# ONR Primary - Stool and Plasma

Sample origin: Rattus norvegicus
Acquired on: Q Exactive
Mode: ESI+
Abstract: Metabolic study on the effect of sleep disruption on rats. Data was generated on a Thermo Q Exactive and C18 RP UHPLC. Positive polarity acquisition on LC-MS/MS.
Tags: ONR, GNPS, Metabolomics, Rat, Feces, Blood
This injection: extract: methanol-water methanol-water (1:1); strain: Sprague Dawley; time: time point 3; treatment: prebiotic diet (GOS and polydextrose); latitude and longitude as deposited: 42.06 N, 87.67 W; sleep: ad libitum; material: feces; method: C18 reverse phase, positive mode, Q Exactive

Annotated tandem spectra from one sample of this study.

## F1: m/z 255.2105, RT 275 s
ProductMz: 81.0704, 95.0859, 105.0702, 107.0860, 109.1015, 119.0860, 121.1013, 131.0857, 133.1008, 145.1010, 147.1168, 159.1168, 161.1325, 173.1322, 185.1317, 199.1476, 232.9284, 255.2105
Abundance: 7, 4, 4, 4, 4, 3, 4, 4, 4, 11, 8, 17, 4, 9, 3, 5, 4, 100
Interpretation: Ion formula C19H27+; adduct and structure open. Likely class: Steroids and steroid derivatives.
Peaks:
255.2105 C19H27+ precursor
199.1476 C15H19+
173.1322 C13H17+
161.1325 C12H17+
159.1168 C12H15+
147.1168 C11H15+
145.1010 C11H13+
133.1008 C10H13+
131.0857 C10H11+
121.1013 C9H13+
119.0860 C9H11+
109.1015 C8H13+
107.0860 C8H11+
105.0702 C8H9+
95.0859 C7H11+
81.0704 C6H9+

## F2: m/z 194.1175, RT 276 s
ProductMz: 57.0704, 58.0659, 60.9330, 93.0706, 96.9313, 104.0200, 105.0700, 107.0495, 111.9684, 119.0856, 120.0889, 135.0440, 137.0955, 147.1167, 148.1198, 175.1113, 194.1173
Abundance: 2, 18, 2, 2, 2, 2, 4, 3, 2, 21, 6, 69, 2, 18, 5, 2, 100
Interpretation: Ion formula C11H16NO2+; adduct and structure open.
Possible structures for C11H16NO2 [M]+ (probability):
(4-carboxyphenyl)methyl-trimethylazanium, C[N+](C)(C)Cc1ccc(C(=O)O)cc1, p=21%
not listed, p=79%
Peaks:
194.1173 C11H16NO2+ precursor
135.0440 C8H7O2+
119.0856 C9H11+
107.0495 C7H7O+
105.0700 C8H9+
58.0659 C3H8N+

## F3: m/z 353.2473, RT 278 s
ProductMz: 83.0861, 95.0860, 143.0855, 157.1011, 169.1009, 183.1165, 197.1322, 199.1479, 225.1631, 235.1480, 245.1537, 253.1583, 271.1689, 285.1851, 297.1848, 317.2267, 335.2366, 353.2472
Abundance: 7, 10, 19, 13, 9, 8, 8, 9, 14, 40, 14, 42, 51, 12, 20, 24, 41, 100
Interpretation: Ion formula C24H33O2+; adduct and structure open. Likely class: Steroids and steroid derivatives.
Peaks:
353.2472 C24H33O2+ precursor
335.2366 C24H31O+
317.2267 C24H29+
297.1848 C20H25O2+
285.1851 C19H25O2+
271.1689 C18H23O2+
253.1583 C18H21O+
245.1537 C16H21O2+
235.1480 C18H19+
199.1479 C15H19+
197.1322 C15H17+
183.1165 C14H15+
169.1009 C13H13+
157.1011 C12H13+
143.0855 C11H11+
95.0860 C7H11+
83.0861 C6H11+

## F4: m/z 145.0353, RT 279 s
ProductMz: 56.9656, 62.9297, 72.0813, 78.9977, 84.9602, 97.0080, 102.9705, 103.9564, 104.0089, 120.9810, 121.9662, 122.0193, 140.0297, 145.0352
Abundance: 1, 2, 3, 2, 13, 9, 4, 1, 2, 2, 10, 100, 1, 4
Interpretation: No annotation.

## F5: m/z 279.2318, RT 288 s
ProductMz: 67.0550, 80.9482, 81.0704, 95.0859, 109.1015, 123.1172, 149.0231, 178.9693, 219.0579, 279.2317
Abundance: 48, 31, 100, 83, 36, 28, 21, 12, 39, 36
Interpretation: Ion formula C18H31O2+; adduct and structure open. Likely class: Fatty Acyls.
Peaks:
279.2317 C18H31O2+ precursor
123.1172 C9H15+
109.1015 C8H13+
95.0859 C7H11+
81.0704 C6H9+
67.0550 C5H7+
